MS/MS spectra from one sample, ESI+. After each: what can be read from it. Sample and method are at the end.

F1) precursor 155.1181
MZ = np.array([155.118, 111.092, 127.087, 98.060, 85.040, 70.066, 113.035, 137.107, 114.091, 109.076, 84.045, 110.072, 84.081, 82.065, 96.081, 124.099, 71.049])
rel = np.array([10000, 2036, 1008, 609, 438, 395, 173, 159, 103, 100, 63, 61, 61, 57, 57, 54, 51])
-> Composition C8H15N2O+; not identified further. Eluted at 104 s.
Assigned peaks: 155.118: C8H15N2O+ precursor | 137.107: C8H13N2+ | 127.087: C6H11N2O+ | 114.091: C6H12NO+ | 111.092: C6H11N2+ | 109.076: C6H9N2+ | 98.060: C5H8NO+ | 85.040: C3H5N2O+ | 70.066: C4H8N+

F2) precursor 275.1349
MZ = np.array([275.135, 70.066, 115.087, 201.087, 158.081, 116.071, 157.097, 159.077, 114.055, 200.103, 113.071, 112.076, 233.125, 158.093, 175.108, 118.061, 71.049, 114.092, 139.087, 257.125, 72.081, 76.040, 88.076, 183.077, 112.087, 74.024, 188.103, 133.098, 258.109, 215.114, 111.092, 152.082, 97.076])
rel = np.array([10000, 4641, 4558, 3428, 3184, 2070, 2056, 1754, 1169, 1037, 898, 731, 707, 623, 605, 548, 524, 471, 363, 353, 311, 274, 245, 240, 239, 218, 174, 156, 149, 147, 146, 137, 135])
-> Likely formula C10H18N4O5 ([M+H]+, ion C10H19N4O5+). Class: Carboxylic acids and derivatives. Eluted at 106 s.
Assigned peaks: 275.135: C10H19N4O5+ precursor | 257.125: C10H17N4O4+ | 233.125: C8H17N4O4+ | 201.087: C8H13N2O4+ | 200.103: C8H14N3O3+ | 183.077: C8H11N2O3+ | 175.108: C7H15N2O3+ | 159.077: C6H11N2O3+ | 158.093: C6H12N3O2+ | 158.081: C7H12NO3+ | 157.097: C7H13N2O2+ | 139.087: C7H11N2O+ | 118.061: C3H8N3O2+ | 116.071: C5H10NO2+ | 115.087: C5H11N2O+ | 114.092: C6H12NO+ | 114.055: C5H8NO2+ | 113.071: C5H9N2O+ | 112.087: C5H10N3+ | 112.076: C6H10NO+ | 88.076: C4H10NO+ | 76.040: C2H6NO2+ | 74.024: C2H4NO2+ | 72.081: C4H10N+ | 71.049: C4H7O+ | 70.066: C4H8N+

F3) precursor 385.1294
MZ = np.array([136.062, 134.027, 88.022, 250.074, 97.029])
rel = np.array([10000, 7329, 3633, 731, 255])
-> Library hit: S-adenosylhomocysteine; C14H20N6O5S; [M+H]+; Nc1ncnc2c1ncn2C1OC(CSCCC(N)C(=O)O)C(O)C1O. Regioisomers cannot be ruled out by MS2. Compound class: 5-deoxyribonucleosides. Eluted at 107 s.
Assigned peaks: 250.074: C9H16NO5S+ (piece *C1OC(CSCCC(N)C(=O)O)C(O)C1O) | 136.062: C5H6N5+ protonated adenine | 134.027: C4H8NO2S+ (piece *SCCC(N)C(=O)O) | 97.029: C5H5O2+ | 88.022: C3H6NS+

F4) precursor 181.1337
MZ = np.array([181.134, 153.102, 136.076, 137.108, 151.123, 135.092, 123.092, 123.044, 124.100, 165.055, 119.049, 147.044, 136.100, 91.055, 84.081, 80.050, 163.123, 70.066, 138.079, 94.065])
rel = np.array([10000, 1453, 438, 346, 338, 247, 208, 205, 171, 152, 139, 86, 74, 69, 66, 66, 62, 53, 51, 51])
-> Tentative composition C10H17N2O+. Eluted at 108 s.
Assigned peaks: 181.134: C10H17N2O+ precursor | 163.123: C10H15N2+ | 153.102: C8H13N2O+ | 151.123: C9H15N2+ | 137.108: C8H13N2+ | 136.076: C8H10NO+ | 135.092: C8H11N2+ | 123.092: C7H11N2+ | 91.055: C7H7+ | 84.081: C5H10N+ | 80.050: C5H6N+

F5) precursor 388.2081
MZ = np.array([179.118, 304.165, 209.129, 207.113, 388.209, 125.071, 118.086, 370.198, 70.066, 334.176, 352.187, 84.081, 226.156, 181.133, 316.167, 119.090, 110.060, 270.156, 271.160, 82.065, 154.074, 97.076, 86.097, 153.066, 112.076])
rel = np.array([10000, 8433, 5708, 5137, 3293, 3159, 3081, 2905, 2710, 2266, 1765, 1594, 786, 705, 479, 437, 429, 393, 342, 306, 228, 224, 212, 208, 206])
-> Likely formula C17H29N3O7 ([M+H]+, ion C17H30N3O7+). Class: Carboxylic acids and derivatives. Eluted at 113 s.
Ranked candidates for C17H29N3O7 [M+H]+: O=C(CNCCCCC1NC(=O)C2CCCN2C1=O)C(O)C(O)C(O)CO (in silico): 0.20 | not listed: 0.80
Assigned peaks: 388.209: C17H30N3O7+ precursor | 370.198: C17H28N3O6+ | 352.187: C17H26N3O5+ | 334.176: C17H24N3O4+ | 316.167: C17H22N3O3+ | 304.165: C16H22N3O3+ | 226.156: C11H20N3O2+ | 209.129: C11H17N2O2+ | 207.113: C11H15N2O2+ | 181.133: C10H17N2O+ | 179.118: C10H15N2O+ | 125.071: C6H9N2O+ | 118.086: C5H12NO2+ | 110.060: C6H8NO+ | 84.081: C5H10N+ | 70.066: C4H8N+

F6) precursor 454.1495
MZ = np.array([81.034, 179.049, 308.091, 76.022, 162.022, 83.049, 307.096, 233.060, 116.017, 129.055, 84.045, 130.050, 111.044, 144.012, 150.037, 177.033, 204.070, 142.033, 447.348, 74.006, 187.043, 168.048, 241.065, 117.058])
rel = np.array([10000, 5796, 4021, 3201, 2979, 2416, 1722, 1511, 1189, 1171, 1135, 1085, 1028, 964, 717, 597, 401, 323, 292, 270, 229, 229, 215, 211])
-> Likely formula C16H27N3O10S ([M+H]+, ion C16H28N3O10S+). Class: Carboxylic acids and derivatives. Eluted at 124 s.
Assigned peaks: 308.091: C10H18N3O6S+ | 307.096: C11H19N2O6S+ | 204.070: C8H14NO3S+ | 162.022: C5H8NO3S+ | 150.037: C8H8NS+ | 144.012: C5H6NO2S+ | 130.050: C5H8NO3+ | 129.055: C6H9O3+ | 116.017: C4H6NOS+ | 111.044: C6H7O2+ | 84.045: C4H6NO+ | 83.049: C5H7O+ | 81.034: C5H5O+ | 76.022: C2H6NS+

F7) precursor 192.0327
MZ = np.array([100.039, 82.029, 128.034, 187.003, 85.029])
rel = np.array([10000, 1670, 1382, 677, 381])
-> Composition C6H10NO4S+; not identified further. Eluted at 129 s.
Assigned peaks: 128.034: C5H6NO3+ | 100.039: C4H6NO2+ | 82.029: C4H4NO+

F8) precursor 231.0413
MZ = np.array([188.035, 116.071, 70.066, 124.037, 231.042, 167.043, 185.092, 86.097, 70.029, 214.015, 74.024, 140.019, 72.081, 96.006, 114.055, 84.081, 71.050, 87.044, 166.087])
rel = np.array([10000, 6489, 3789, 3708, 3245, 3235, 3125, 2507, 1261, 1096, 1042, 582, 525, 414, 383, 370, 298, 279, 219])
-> Likely formula C6H12N2O4S ([M+Na]+, ion C6H12N2NaO4S+). Class: Carboxylic acids and derivatives. Eluted at 130 s.
Ranked candidates for C6H12N2O4S [M+Na]+: CS(=O)CCC(NC(N)=O)C(=O)O (in silico): 0.14 | not listed: 0.86
Assigned peaks: 231.042: C6H12N2NaO4S+ precursor | 214.015: C6H9NNaO4S+ | 188.035: C5H11NNaO3S+ | 167.043: C5H8N2NaO3+ | 124.037: C4H7NNaO2+ | 116.071: C5H10NO2+ | 96.006: C2H3NNaO2+ | 86.097: C5H12N+ | 74.024: C2H4NO2+ | 72.081: C4H10N+ | 70.066: C4H8N+ | 70.029: C3H4NO+

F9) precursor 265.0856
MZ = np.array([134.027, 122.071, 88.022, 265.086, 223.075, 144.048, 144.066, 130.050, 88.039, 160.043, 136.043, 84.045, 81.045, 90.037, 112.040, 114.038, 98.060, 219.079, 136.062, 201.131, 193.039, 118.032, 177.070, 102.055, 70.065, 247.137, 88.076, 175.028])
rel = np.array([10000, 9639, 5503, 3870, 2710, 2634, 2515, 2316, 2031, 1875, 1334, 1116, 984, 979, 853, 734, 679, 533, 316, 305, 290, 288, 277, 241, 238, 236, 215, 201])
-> Likely formula C9H16N2O5S ([M+H]+, ion C9H17N2O5S+). Eluted at 133 s.
Assigned peaks: 265.086: C9H17N2O5S+ precursor | 223.075: C7H15N2O4S+ | 219.079: C8H15N2O3S+ | 160.043: C6H10NO2S+ | 144.066: C6H10NO3+ | 144.048: C6H10NOS+ | 136.043: C4H10NO2S+ | 134.027: C4H8NO2S+ | 130.050: C5H8NO3+ | 114.038: C5H8NS+ | 112.040: C5H6NO2+ | 98.060: C5H8NO+ | 90.037: C3H8NS+ | 88.039: C3H6NO2+ | 88.022: C3H6NS+ | 84.045: C4H6NO+ | 81.045: C4H5N2+

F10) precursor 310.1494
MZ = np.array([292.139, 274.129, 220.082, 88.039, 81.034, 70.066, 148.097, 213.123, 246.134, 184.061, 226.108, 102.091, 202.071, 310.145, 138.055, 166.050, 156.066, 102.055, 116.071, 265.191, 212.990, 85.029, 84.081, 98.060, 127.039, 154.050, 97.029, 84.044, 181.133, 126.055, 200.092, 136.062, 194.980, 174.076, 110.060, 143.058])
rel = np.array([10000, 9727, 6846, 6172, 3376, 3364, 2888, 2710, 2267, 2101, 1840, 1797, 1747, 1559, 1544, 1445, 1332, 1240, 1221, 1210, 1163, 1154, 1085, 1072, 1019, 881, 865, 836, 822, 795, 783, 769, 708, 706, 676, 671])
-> Likely formula C12H23NO8 ([M+H]+, ion C12H24NO8+). Eluted at 147 s.
Assigned peaks: 292.139: C12H22NO7+ | 274.129: C12H20NO6+ | 246.134: C11H20NO5+ | 226.108: C11H16NO4+ | 220.082: C8H14NO6+ | 200.092: C9H14NO4+ | 174.076: C7H12NO4+ | 166.050: C8H8NO3+ | 156.066: C7H10NO3+ | 154.050: C7H8NO3+ | 148.097: C6H14NO3+ | 138.055: C7H8NO2+ | 136.062: C4H10NO4+ | 127.039: C6H7O3+ | 126.055: C6H8NO2+ | 116.071: C5H10NO2+ | 110.060: C6H8NO+ | 102.091: C5H12NO+ | 102.055: C4H8NO2+ | 98.060: C5H8NO+ | 97.029: C5H5O2+ | 88.039: C3H6NO2+ | 85.029: C4H5O2+ | 84.081: C5H10N+ | 84.044: C4H6NO+ | 81.034: C5H5O+ | 70.066: C4H8N+

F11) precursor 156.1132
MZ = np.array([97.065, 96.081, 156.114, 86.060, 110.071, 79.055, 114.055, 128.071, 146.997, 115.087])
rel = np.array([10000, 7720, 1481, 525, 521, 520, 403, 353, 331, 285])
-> Composition C7H14N3O+; not identified further. Eluted at 152 s.
Assigned peaks: 156.114: C7H14N3O+ precursor | 110.071: C5H8N3+ | 97.065: C6H9O+ | 96.081: C6H10N+ | 86.060: C4H8NO+ | 79.055: C6H7+

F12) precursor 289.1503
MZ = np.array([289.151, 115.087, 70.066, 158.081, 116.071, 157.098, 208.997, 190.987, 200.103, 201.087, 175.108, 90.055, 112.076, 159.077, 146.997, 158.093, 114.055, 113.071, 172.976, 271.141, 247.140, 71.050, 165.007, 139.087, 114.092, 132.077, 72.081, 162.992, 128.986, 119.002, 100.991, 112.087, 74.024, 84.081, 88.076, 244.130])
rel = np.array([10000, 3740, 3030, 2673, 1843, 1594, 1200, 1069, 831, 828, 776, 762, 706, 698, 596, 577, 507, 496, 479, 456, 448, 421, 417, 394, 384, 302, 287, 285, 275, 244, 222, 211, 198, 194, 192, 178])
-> Likely formula C11H20N4O5 ([M+H]+, ion C11H21N4O5+). Class: Carboxylic acids and derivatives. Eluted at 153 s.
Assigned peaks: 289.151: C11H21N4O5+ precursor | 271.141: C11H19N4O4+ | 247.140: C9H19N4O4+ | 244.130: C10H18N3O4+ | 201.087: C8H13N2O4+ | 200.103: C8H14N3O3+ | 175.108: C7H15N2O3+ | 159.077: C6H11N2O3+ | 158.093: C6H12N3O2+ | 158.081: C7H12NO3+ | 157.098: C7H13N2O2+ | 139.087: C7H11N2O+ | 132.077: C4H10N3O2+ | 116.071: C5H10NO2+ | 115.087: C5H11N2O+ | 114.092: C6H12NO+ | 114.055: C5H8NO2+ | 113.071: C5H9N2O+ | 112.087: C5H10N3+ | 112.076: C6H10NO+ | 90.055: C3H8NO2+ | 88.076: C4H10NO+ | 84.081: C5H10N+ | 74.024: C2H4NO2+ | 72.081: C4H10N+ | 71.050: C4H7O+ | 70.066: C4H8N+

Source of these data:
Organism or sample type: Penicillium
Instrument: Q Exactive
Extract: methanol-water (1:1)
Method: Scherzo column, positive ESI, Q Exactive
Material: fungal Mycelia
Time: 24 h
Dataset: Tomato Endophyte Positive Mode
Tags: Tomato, Endophyte
